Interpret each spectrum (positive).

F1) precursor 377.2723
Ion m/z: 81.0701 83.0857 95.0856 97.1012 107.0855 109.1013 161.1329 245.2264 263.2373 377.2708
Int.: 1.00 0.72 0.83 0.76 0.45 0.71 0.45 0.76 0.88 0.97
label: [C6H9+] [C6H11+] [C7H11+] [C7H13+] [C8H11+] [C8H13+] [C12H17+] [C18H29+ loss of C2H12O4S] [C18H31O+ loss of C2H10O3S] [precursor]
Formula only (level 4): C20H40O4S, [M+H]+. Observed at 9.9 min.

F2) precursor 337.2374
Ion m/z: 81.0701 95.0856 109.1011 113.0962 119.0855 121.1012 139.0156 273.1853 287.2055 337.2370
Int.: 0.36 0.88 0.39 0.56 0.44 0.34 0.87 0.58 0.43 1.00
label: [C6H9+] [C7H11+] [C8H13+] [C7H13O+] [C9H11+] [C9H13+] - [C18H25O2+ loss of C2H8O2] - [precursor]
Ion formula C20H33O4+; adduct and structure open. (p = 1.00). Observed at 9.9 min.

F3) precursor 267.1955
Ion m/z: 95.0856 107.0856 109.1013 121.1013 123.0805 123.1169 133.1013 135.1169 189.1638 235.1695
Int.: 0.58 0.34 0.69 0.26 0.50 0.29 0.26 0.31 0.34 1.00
label: [C7H11+ loss of C9H16O3] [C8H11+ loss of C8H16O3] [C8H13+ loss of C8H14O3] [C9H13+ loss of C7H14O3] [C8H11O+ loss of C8H16O2] [C9H15+ loss of C7H12O3] [C10H13+ loss of C6H14O3] [C10H15+ loss of C6H12O3] [C14H21+ loss of C2H6O3] [C15H23O2+ loss of CH4O]
Ion formula C16H27O3+; adduct and structure open. Possibly formed in the source. (p = 1.00). Observed at 10.0 min.

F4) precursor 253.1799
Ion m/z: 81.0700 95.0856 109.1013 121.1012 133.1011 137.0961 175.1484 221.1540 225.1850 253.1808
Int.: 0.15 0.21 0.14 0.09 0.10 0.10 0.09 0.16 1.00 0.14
label: [C6H9+ loss of C9H16O3] [C7H11+ loss of C8H14O3] [C8H13+ loss of C7H12O3] [C9H13+ loss of C6H12O3] [C10H13+ loss of C5H12O3] [C9H13O+ loss of C6H12O2] [C13H19+ loss of C2H6O3] [C14H21O2+ loss of CH4O] [C14H25O2+ loss of CO] [precursor]
Ion formula C15H25O3+; adduct and structure open. (p = 1.00). Observed at 10.0 min.

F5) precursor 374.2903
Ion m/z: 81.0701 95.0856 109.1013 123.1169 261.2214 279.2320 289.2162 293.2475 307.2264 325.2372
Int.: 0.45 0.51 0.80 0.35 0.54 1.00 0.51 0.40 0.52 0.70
label: [C6H9+] [C7H11+] [C8H13+] [C9H15+] [C18H29O+ loss of C2H11NO4] [C18H31O2+ loss of C2H9NO3] [C19H29O2+ loss of CH11NO3] [C19H33O2+ loss of CH7NO3] [C19H31O3+ loss of CH9NO2] [C19H33O4+ loss of CH7NO]
Ion formula C20H40NO5+; adduct and structure open. (p = 1.00). Observed at 9.9 min.

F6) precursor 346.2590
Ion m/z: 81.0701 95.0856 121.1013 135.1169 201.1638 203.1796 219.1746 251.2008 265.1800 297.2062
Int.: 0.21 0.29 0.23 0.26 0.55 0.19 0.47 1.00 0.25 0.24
label: [C6H9+] [C7H11+] [C9H13+] [C10H15+] [C15H21+ loss of C3H15NO5] [C15H23+ loss of C3H13NO5] [C15H23O+ loss of C3H13NO4] [C16H27O2+ loss of C2H9NO3] [C16H25O3+ loss of C2H11NO2] [C17H29O4+ loss of CH7NO]
Likely formula C18H32O5 ([M+NH4]+, ion C18H36NO5+). (p = 0.97). Observed at 9.9 min.

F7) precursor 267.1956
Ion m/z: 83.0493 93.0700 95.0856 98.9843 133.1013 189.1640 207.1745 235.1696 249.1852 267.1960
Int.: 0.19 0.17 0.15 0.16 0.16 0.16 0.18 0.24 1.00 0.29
label: [C5H7O+ loss of C11H20O2] [C7H9+ loss of C9H18O3] [C7H11+ loss of C9H16O3] - [C10H13+ loss of C6H14O3] [C14H21+ loss of C2H6O3] [C14H23O+ loss of C2H4O2] [C15H23O2+ loss of CH4O] [C16H25O2+ loss of H2O] [precursor]
Ion formula C16H27O3+; adduct and structure open. Possibly formed in the source. (p = 1.00). Observed at 9.9 min.

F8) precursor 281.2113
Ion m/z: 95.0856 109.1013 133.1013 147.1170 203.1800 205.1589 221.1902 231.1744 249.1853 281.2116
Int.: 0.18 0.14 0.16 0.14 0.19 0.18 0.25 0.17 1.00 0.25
label: [C7H11+ loss of C10H18O3] [C8H13+ loss of C9H16O3] [C10H13+ loss of C7H16O3] [C11H15+ loss of C6H14O3] [C15H23+ loss of C2H6O3] [C14H21O+ loss of C3H8O2] [C15H25O+ loss of C2H4O2] [C16H23O+ loss of CH6O2] [C16H25O2+ loss of CH4O] [precursor]
Ion formula C17H29O3+; adduct and structure open. (p = 1.00). Observed at 9.9 min.

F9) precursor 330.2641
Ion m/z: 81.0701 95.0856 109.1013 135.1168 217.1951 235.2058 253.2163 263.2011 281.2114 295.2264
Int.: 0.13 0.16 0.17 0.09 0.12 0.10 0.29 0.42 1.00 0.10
label: [C6H9+] [C7H11+] [C8H13+] [C10H15+ loss of C8H21NO4] [C16H25+ loss of C2H11NO4] [C16H27O+ loss of C2H9NO3] [C16H29O2+ loss of C2H7NO2] [C17H27O2+ loss of CH9NO2] [C17H29O3+ loss of CH7NO] [C18H31O3+ loss of H2O + NH3]
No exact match. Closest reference: Nephrosteranic acid, CCCCCCCCCCCC1OC(=O)C(C)C1C(=O)O ([M+NH4]+ 316.2482), shifted by +14.0157 (+CH2). 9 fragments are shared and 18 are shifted. Ion C18H36NO4+, neutral C18H32O4. Treat the relationship as a lead only. Observed at 9.9 min.

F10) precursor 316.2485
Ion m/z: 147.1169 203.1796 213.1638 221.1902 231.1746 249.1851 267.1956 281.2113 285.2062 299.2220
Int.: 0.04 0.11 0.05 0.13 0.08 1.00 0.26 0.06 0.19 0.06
label: [C11H15+ loss of C6H19NO4] [C15H23+ loss of C2H11NO4] [C16H21+ loss of CH13NO4] [C15H25O+ loss of C2H9NO3] [C16H23O+ loss of CH11NO3] [C16H25O2+ loss of CH9NO2] [C16H27O3+ loss of CH7NO] [C17H29O3+ loss of H2O + NH3] [C16H29O4+ loss of CH5N] [C17H31O4+ loss of NH3]
Ion formula C17H34NO4+; adduct and structure open. (p = 1.00). Observed at 9.9 min.

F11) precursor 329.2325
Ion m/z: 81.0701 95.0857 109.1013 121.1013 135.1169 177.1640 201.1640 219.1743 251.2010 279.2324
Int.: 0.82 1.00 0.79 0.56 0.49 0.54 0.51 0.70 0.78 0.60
label: [C6H9+] [C7H11+] [C8H13+] [C9H13+] [C10H15+ loss of C8H18O5] [C13H21+ loss of C5H12O5] [C15H21+ loss of C3H12O5] [C15H23O+ loss of C3H10O4] [C16H27O2+ loss of C2H6O3] -
Ion formula C18H33O5+; adduct and structure open. (p = 0.99). Observed at 9.9 min.

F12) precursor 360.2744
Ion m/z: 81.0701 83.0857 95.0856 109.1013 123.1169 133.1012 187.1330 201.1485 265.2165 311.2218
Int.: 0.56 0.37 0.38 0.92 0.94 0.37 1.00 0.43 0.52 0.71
label: [C6H9+] [C6H11+] [C7H11+] [C8H13+] [C9H15+] [C10H13+] [C10H19O3+ loss of C9H19NO2] [C11H21O3+ loss of C8H17NO2] [C17H29O2+ loss of C2H9NO3] [C18H31O4+ loss of CH7NO]
Ion formula C19H38NO5+; adduct and structure open. (p = 1.00). Observed at 10.0 min.

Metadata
Acquired on: Q Exactive
Preparation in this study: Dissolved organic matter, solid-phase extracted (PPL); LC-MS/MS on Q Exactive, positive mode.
Run details: material: dissolved organic matter; method: Q Exactive, positive mode, MS2
Project: DOM Interlab-LCMS Lab1
Accession: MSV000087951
